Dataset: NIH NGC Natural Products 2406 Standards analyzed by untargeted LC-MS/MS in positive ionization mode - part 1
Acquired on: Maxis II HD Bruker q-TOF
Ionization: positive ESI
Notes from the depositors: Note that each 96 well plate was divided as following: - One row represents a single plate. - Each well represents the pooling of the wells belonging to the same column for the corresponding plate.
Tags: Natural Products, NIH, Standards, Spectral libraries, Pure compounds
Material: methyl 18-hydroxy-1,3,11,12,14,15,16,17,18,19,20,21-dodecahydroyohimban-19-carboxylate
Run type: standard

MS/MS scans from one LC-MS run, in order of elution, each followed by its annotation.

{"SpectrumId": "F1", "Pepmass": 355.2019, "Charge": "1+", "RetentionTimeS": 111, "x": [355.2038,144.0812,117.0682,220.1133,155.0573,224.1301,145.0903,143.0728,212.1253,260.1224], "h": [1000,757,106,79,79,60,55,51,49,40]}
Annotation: Composition C21H27N2O3+; not identified further. Estimated probability 1.00.
Annotated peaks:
  355.2038: C21H27N2O3+ (precursor)
  224.1301: C12H18NO3+ loss of C9H9N
  220.1133: C16H14N+ loss of C5H13NO3
  144.0812: C10H10N+
  117.0682: C9H9+

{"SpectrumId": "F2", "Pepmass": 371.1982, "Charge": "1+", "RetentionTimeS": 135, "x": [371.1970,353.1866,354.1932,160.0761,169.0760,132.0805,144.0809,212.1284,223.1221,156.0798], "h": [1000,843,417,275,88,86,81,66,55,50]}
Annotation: Likely formula C21H26N2O4 ([M+H]+, ion C21H27N2O4+). Class: Yohimbine alkaloids. Estimated probability 0.95.
Ranked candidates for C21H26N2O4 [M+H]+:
  COC(=O)C1C(O)CCC2CN3CCC4(O)C(=Nc5ccccc54)C3CC21, p=0.27
  COC(=O)C1C(O)CCC2CN3CCc4c(n(O)c5ccccc45)C3CC21, p=0.09
  Yohimbine beta-N-oxide, COC(=O)C1C(O)CCC2C[N+]3([O-])CCc4c([nH]c5ccccc45)C3CC21, p=0.04
  other, p=0.60
Annotated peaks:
  371.1970: C21H27N2O4+ (precursor)
  353.1866: C21H25N2O3+ loss of H2O
  223.1221: C15H15N2+ loss of C6H12O4
  212.1284: C11H18NO3+ loss of C10H9NO
  169.0760: C11H9N2+
  160.0761: C10H10NO+
  156.0798: C11H10N+
  144.0809: C10H10N+
  132.0805: C9H10N+

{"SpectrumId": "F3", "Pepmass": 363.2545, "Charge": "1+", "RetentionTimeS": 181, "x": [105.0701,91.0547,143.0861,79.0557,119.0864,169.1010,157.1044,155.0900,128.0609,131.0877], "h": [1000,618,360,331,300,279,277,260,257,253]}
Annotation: Composition C22H35O4+; not identified further. Estimated probability 0.96.
Ranked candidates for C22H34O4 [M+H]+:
  asperdiol acetate, C=C(C)C1CCC(C)=CCCC2(C)OC2CCC(COC(C)=O)=CC1O, p=0.14
  other, p=0.86
Annotated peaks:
  169.1010: C13H13+ loss of C9H22O4
  143.0861: C11H11+
  119.0864: C9H11+
  105.0701: C8H9+
  91.0547: C7H7+
  79.0557: C6H7+

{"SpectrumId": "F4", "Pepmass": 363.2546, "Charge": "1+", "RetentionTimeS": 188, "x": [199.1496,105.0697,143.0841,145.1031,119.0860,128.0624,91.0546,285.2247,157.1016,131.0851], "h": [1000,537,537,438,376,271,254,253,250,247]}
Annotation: Composition C22H35O4+; not identified further. Class: Prenol lipids. Estimated probability 0.99.
Annotated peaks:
  285.2247: C20H29O+ loss of C2H6O3
  199.1496: C15H19+ loss of C7H16O4
  157.1016: C12H13+
  145.1031: C11H13+
  143.0841: C11H11+
  131.0851: C10H11+
  119.0860: C9H11+
  105.0697: C8H9+
  91.0546: C7H7+

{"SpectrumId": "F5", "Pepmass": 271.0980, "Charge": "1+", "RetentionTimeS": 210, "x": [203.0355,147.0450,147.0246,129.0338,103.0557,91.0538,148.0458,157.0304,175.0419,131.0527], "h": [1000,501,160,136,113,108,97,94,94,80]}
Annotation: Composition C16H15O4+; not identified further. Class: Coumarins and derivatives. Estimated probability 1.00.
Annotated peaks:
  203.0355: C11H7O4+ loss of C5H8
  147.0450: C9H7O2+ loss of C7H8O2
  129.0338: C9H5O+ loss of C7H10O3
  103.0557: C8H7+ loss of C8H8O4
  91.0538: C7H7+ loss of C9H8O4

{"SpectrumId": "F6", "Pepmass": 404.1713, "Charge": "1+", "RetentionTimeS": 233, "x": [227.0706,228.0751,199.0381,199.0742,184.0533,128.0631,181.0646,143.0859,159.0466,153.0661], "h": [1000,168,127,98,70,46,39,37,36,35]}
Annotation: Likely formula C21H22O7 ([M+NH4]+, ion C21H26NO7+). Class: Coumarins and derivatives. Estimated probability 0.97.
Ranked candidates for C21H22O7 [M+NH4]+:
  Peucenidin, CC(=O)OC1c2c(ccc3ccc(=O)oc23)OC1C(C)(C)OC(=O)C=C(C)C, p=0.21
  Isoedultin, CC=C(C)C(=O)OC(C)(C)C1Oc2ccc3ccc(=O)oc3c2C1OC(C)=O, p=0.10
  CC(=O)OC1(C(C)(C)OC(=O)C=C(C)C)COc2ccc3ccc(=O)oc3c21, p=0.07
  Edultin, CC=C(C)C(=O)OC1c2c(ccc3ccc(=O)oc23)OC1C(C)(C)OC(C)=O, p=0.07
  CC=C(C)C(=O)OC1C(OC(C)=O)c2c(ccc3ccc(=O)oc23)OC1(C)C, p=0.04
  other, p=0.51
Annotated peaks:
  227.0706: C14H11O3+ loss of C7H15NO4
  199.0742: C13H11O2+
  199.0381: C12H7O3+

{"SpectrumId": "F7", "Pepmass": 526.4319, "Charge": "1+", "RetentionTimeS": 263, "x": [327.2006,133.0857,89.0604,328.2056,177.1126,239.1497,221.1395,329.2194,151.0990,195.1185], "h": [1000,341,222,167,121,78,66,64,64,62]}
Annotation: Likely formula C27H56O8 ([M+NH4]+, ion C27H60NO8+). Class: Organooxygen compounds. Estimated probability 0.94.
Ranked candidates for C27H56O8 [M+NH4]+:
  CCCCCCCCCCCCCOCCOCCOCCOCCOCCOCCOCCO, p=0.19
  CCCCCCCCCCCC(C)OCCOCCOCCOCCOCCOCCOCCO (in silico), p=0.10
  other, p=0.71
Annotated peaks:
  327.2006: C14H31O8+ loss of C13H29N
  239.1497: C10H23O6+
  195.1185: C15H15+

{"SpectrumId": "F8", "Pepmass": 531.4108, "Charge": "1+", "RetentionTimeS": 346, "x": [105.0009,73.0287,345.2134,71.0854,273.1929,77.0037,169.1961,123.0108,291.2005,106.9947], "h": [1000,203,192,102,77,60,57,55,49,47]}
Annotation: Likely formula C30H58O5S ([M+H]+, ion C30H59O5S+). Class: Carboxylic acids and derivatives. Estimated probability 0.98.
Ranked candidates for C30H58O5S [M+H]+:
  Didodecyl 3,3'-sulphinylbispropionate, CCCCCCCCCCCCOC(=O)CC[S+]([O-])CCC(=O)OCCCCCCCCCCCC, p=0.44
  CCCCCCCCCCCCOC(=O)CCSCCC(=O)OCCCCCCC(O)CCCCC, p=0.04
  CCCCCCCCCCCCOC(=O)CCSCC(O)C(=O)OCCCCCCCCCCCC, p=0.03
  CCCCCCCCCCCCOC(=O)CCSCCC(=O)OCCCCCCCCCCCCO (in silico), p=0.03
  other, p=0.46
Annotated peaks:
  345.2134: C18H33O4S+ loss of C12H26O
  291.2005: C15H31O3S+
  169.1961: C12H25+
  123.0108: C3H7O3S+
  105.0009: C3H5O2S+
  73.0287: C3H5O2+
  71.0854: C5H11+

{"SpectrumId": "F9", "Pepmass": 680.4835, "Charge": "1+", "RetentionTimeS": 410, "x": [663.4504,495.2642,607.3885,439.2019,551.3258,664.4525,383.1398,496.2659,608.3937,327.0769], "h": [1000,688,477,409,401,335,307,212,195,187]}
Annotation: Composition C42H67NO4P+; not identified further. Estimated probability 0.94.
Annotated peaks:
  663.4504: C42H64O4P+ loss of NH3
  607.3885: C38H56O4P+ loss of C4H11N
  551.3258: C34H48O4P+ loss of C8H19N
  495.2642: C30H40O4P+ loss of C12H27N
  439.2019: C26H32O4P+
  383.1398: C22H24O4P+
